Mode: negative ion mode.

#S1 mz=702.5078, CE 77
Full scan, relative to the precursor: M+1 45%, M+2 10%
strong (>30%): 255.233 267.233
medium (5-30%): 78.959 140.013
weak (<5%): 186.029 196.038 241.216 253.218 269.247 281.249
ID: Level 3: PE 16:0_17:1 | C38H74NO8P | [M-H]-. Retention time: 181 s.
Peak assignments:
- 281.249: C18H33O2-
- 267.233: C17H31O2-
- 255.233: C16H31O2-
- 253.218: C16H29O2-
- 196.038: C5H11NO5P-
- 140.013: C2H7NO4P-
- 78.959: O3P-

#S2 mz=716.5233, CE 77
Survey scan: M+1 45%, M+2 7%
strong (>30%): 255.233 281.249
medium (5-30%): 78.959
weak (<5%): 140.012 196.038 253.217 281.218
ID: Lipid: PE 16:0_18:1 (C39H76NO8P, [M-H]-). Retention time: 182 s.
Peak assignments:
- 281.249: C18H33O2-
- 255.233: C16H31O2-
- 140.012: C2H7NO4P-
- 78.959: O3P-

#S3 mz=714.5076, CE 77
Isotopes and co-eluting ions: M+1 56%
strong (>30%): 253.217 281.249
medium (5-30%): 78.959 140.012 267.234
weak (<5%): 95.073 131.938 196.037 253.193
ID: Level 3: PE 16:1_18:1 | C39H74NO8P | [M-H]-. Retention time: 182 s.
Peak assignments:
- 281.249: C18H33O2-
- 267.234: C17H31O2-
- 253.217: C16H29O2-
- 140.012: C2H7NO4P-
- 78.959: O3P-

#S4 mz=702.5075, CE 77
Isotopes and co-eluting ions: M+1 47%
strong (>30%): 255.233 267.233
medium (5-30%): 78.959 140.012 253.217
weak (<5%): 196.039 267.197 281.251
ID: Fragments are those of a phosphatidylethanolamine. Mass fits PE 16:0_17:1, C38H74NO8P, as [M-H]-. Retention time: 185 s.
Peak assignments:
- 267.233: C17H31O2-
- 255.233: C16H31O2-
- 253.217: C16H29O2-
- 196.039: C5H11NO5P-
- 140.012: C2H7NO4P-
- 78.959: O3P-

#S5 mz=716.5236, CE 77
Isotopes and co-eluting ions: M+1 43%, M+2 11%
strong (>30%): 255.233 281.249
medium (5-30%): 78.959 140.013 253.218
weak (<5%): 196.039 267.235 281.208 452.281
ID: phosphatidylethanolamine; PE 16:0_18:1; C39H76NO8P; [M-H]-. Retention time: 185 s.
Peak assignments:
- 281.249: C18H33O2-
- 255.233: C16H31O2-
- 253.218: C16H29O2-
- 140.013: C2H7NO4P-
- 78.959: O3P-

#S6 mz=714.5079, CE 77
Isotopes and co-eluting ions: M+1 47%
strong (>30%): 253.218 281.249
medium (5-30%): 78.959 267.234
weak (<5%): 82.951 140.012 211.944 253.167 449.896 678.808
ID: Fragments are those of a phosphatidylethanolamine. Mass fits PE 16:1_18:1, C39H74NO8P, as [M-H]-. Retention time: 186 s.
Peak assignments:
- 281.249: C18H33O2-
- 267.234: C17H31O2-
- 253.218: C16H29O2-
- 140.012: C2H7NO4P-
- 78.959: O3P-

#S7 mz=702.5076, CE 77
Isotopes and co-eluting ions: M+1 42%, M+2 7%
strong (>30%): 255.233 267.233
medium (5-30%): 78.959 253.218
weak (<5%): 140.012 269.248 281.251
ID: [M-H]- of PE 16:0_17:1, C38H74NO8P (rule-based lipid annotation). Retention time: 189 s.
Peak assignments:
- 267.233: C17H31O2-
- 255.233: C16H31O2-
- 253.218: C16H29O2-
- 140.012: C2H7NO4P-
- 78.959: O3P-

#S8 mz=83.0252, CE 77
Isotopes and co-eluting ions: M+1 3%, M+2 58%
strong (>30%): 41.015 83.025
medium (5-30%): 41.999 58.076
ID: Ion C3H3N2O-, likely [M-H]- of C3H4N2O; structure open. Retention time: 189 s.
Peak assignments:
- 83.025: C3H3N2O- (precursor)
- 41.999: CNO- loss of C2H3N
Ranked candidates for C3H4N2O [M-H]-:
- N-cyanoacetamide, CC(=O)NC#N 20%
- not listed 80%

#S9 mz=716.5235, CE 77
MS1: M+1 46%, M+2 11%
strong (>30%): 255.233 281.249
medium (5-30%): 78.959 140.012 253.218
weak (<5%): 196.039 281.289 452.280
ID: [M-H]- of PE 16:0_18:1, C39H76NO8P (rule-based lipid annotation). Retention time: 189 s.
Peak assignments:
- 281.249: C18H33O2-
- 255.233: C16H31O2-
- 253.218: C16H29O2-
- 140.012: C2H7NO4P-
- 78.959: O3P-

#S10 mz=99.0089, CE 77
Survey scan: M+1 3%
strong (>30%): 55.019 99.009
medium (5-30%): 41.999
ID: Ion C4H3O3-, likely [M-H]- of C4H4O3; structure open. Retention time: 190 s.
Peak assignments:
- 99.009: C4H3O3- (precursor)
- 55.019: C3H3O- loss of CO2
Ranked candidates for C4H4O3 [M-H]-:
- Succinic anhydride, O=C1CCC(=O)O1 33%
- 4-oxobut-3-enoic acid, O=C=CCC(=O)O 5%
- 3-methyloxirene-2-carboxylic acid, CC1=C(C(=O)O)O1 4%
- 2H-oxete-3-carboxylic acid, O=C(O)C1=COC1 4%
- not listed 54%

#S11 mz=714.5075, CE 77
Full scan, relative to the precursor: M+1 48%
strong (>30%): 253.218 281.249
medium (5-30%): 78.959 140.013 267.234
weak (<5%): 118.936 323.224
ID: [M-H]- of PE 16:1_18:1, C39H74NO8P (rule-based lipid annotation). Retention time: 190 s.
Peak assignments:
- 281.249: C18H33O2-
- 267.234: C17H31O2-
- 253.218: C16H29O2-
- 140.013: C2H7NO4P-
- 78.959: O3P-

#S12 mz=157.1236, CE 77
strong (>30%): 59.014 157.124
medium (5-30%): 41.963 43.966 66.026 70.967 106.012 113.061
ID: Ion C9H17O2-, likely [M-H]- of C9H18O2; structure open. Retention time: 192 s.
Peak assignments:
- 157.124: C9H17O2- (precursor)
- 113.061: C6H9O2- loss of C3H8
- 59.014: C2H3O2- loss of C7H14
Ranked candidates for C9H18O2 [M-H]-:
- Heptyl acetate, CCCCCCCOC(C)=O 33%
- not listed 67%

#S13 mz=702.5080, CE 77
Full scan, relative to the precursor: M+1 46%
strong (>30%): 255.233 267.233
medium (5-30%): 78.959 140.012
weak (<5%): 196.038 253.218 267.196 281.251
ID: PE 16:0_17:1, C38H74NO8P, [M-H]-; phosphatidylethanolamine by its class-specific fragments. Retention time: 192 s.
Peak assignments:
- 267.233: C17H31O2-
- 255.233: C16H31O2-
- 253.218: C16H29O2-
- 140.012: C2H7NO4P-
- 78.959: O3P-

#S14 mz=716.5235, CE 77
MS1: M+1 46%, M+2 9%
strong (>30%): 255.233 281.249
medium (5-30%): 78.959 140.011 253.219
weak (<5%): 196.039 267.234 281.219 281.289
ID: [M-H]- of PE 16:0_18:1, C39H76NO8P (rule-based lipid annotation). Double-bond positions are not determined. Retention time: 193 s.
Peak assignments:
- 281.249: C18H33O2-
- 255.233: C16H31O2-
- 140.011: C2H7NO4P-
- 78.959: O3P-

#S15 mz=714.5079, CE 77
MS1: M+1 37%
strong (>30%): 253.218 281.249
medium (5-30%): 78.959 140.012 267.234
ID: Head-group and chain ions give phosphatidylethanolamine: PE 16:1_18:1, C39H74NO8P, [M-H]-. Chain lengths come from the fragments; sn-positions and double-bond positions are open. Retention time: 194 s.
Peak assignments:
- 281.249: C18H33O2-
- 253.218: C16H29O2-
- 140.012: C2H7NO4P-
- 78.959: O3P-

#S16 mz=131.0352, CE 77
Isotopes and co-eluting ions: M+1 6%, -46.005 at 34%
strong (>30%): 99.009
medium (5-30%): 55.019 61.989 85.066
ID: Composition C5H7O4-; not identified further. Retention time: 194 s.
Peak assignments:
- 99.009: C4H3O3- loss of CH4O
- 55.019: C3H3O- loss of C2H4O3

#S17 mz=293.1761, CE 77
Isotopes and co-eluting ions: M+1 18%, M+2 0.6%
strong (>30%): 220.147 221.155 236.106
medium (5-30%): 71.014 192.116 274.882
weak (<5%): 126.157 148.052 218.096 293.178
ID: No confident match or formula. Retention time: 195 s.

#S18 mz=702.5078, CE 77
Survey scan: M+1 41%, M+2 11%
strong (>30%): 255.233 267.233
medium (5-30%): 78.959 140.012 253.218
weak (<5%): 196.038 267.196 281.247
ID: Head-group and chain ions give phosphatidylethanolamine: PE 16:0_17:1, C38H74NO8P, [M-H]-. Retention time: 196 s.
Peak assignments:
- 267.233: C17H31O2-
- 255.233: C16H31O2-
- 253.218: C16H29O2-
- 196.038: C5H11NO5P-
- 140.012: C2H7NO4P-
- 78.959: O3P-

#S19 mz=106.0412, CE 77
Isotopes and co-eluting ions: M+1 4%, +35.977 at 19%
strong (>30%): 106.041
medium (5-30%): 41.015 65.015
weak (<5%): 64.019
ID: Ion C5H4N3-, likely [M-H]- of C5H5N3; structure open. Retention time: 197 s.
Peak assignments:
- 106.041: C5H4N3- (precursor)
- 65.015: C3HN2- loss of C2H3N
- 64.019: C4H2N- loss of CH2N2
Ranked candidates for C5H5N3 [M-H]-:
- 5-ethynyl-1H-imidazol-2-amine, C#Cc1cnc(N)[nH]1 11%
- CC(CC#N)=NC#N (in silico) 4%
- not listed 85%

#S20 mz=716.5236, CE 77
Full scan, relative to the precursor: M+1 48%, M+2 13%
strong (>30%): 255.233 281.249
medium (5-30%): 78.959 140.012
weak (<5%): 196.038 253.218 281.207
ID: Head-group and chain ions give phosphatidylethanolamine: PE 16:0_18:1, C39H76NO8P, [M-H]-. Retention time: 197 s.
Peak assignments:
- 281.249: C18H33O2-
- 255.233: C16H31O2-
- 140.012: C2H7NO4P-
- 78.959: O3P-

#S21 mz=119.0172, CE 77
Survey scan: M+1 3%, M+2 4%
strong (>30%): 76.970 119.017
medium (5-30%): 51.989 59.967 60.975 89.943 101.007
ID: Tentative composition C4H7O2S-. Class: Sulfonyls. Retention time: 197 s.
Peak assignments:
- 119.017: C4H7O2S- (precursor)
- 101.007: C4H5OS- loss of H2O
- 76.970: CHO2S- loss of C3H6
- 60.975: CHOS- loss of C3H6O

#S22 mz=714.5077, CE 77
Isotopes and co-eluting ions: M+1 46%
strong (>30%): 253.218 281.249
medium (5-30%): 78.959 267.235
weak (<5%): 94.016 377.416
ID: Ion C39H73NO8P-, likely [M-H]- of C39H74NO8P; structure open. Retention time: 197 s.
Peak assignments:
- 377.416: C27H53-
- 281.249: C18H33O2-
- 253.218: C16H29O2-
- 78.959: O3P-

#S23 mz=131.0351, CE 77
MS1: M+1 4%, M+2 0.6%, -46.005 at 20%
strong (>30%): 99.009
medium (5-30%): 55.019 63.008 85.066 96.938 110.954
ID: Composition C5H7O4-; not identified further. Retention time: 198 s.
Peak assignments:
- 99.009: C4H3O3- loss of CH4O
- 63.008: CH3O3- loss of C4H4O
- 55.019: C3H3O- loss of C2H4O3

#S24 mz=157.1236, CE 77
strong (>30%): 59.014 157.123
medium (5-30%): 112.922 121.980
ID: Ion C9H17O2-, likely [M-H]- of C9H18O2; structure open. Retention time: 198 s.
Peak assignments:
- 157.123: C9H17O2- (precursor)
- 59.014: C2H3O2- loss of C7H14
Ranked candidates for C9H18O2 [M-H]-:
- Heptyl acetate, CCCCCCCOC(C)=O 32%
- 3,5,5-trimethyl-hexanoic acid, CC(CC(=O)O)CC(C)(C)C 5%
- not listed 63%

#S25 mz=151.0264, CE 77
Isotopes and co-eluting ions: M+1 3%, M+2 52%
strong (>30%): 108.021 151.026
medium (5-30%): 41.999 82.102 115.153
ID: Composition C5H3N4O2-; not identified further. Retention time: 199 s.
Peak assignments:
- 151.026: C5H3N4O2- (precursor)
- 108.021: C4H2N3O- loss of HNCO
- 41.999: CNO-

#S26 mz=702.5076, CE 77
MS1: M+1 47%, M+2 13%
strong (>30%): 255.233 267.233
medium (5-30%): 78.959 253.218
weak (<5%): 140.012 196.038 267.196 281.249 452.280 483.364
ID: PE 16:0_17:1, C38H74NO8P, [M-H]-; phosphatidylethanolamine by its class-specific fragments. Retention time: 200 s.
Peak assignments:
- 267.233: C17H31O2-
- 267.196: C16H27O3-
- 255.233: C16H31O2-
- 253.218: C16H29O2-
- 78.959: O3P-

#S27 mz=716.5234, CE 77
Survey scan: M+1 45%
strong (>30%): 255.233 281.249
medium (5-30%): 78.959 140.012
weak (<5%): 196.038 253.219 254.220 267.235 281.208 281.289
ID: PE 16:0_18:1, C39H76NO8P, [M-H]-; phosphatidylethanolamine by its class-specific fragments. Chain lengths come from the fragments; sn-positions and double-bond positions are open. Retention time: 200 s.
Peak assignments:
- 281.249: C18H33O2-
- 255.233: C16H31O2-
- 140.012: C2H7NO4P-
- 78.959: O3P-

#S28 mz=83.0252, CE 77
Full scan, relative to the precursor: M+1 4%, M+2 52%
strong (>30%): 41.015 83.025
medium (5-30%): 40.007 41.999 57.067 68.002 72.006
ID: Ion C3H3N2O-, likely [M-H]- of C3H4N2O; structure open. Retention time: 201 s.
Peak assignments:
- 83.025: C3H3N2O- (precursor)
- 68.002: C2N2O-•
- 41.999: CNO- loss of C2H3N
Ranked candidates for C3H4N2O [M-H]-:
- N-cyanoacetamide, CC(=O)NC#N 43%
- not listed 57%

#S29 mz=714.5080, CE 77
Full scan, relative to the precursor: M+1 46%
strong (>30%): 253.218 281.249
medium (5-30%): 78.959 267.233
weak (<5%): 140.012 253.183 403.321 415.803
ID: Head-group and chain ions give phosphatidylethanolamine: PE 16:1_18:1, C39H74NO8P, [M-H]-. Retention time: 201 s.
Peak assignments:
- 281.249: C18H33O2-
- 267.233: C17H31O2-
- 253.218: C16H29O2-
- 140.012: C2H7NO4P-
- 78.959: O3P-

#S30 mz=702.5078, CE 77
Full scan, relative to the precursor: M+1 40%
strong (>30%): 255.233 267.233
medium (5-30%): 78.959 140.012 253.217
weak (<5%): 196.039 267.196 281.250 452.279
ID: Head-group and chain ions give phosphatidylethanolamine: PE 16:0_17:1, C38H74NO8P, [M-H]-. Retention time: 204 s.
Peak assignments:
- 267.233: C17H31O2-
- 255.233: C16H31O2-
- 253.217: C16H29O2-
- 140.012: C2H7NO4P-
- 78.959: O3P-

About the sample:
Organism or sample type: Escherichia coli
MS platform: Thermo Orbitrap Exploris 240
This injection: strain: clinical isolate; time: 2 h; treatment: untreated growth control; material: bacterial cell pellet; sample source: E coli bacteria medium supernatant; timepoint: 2h
Dataset: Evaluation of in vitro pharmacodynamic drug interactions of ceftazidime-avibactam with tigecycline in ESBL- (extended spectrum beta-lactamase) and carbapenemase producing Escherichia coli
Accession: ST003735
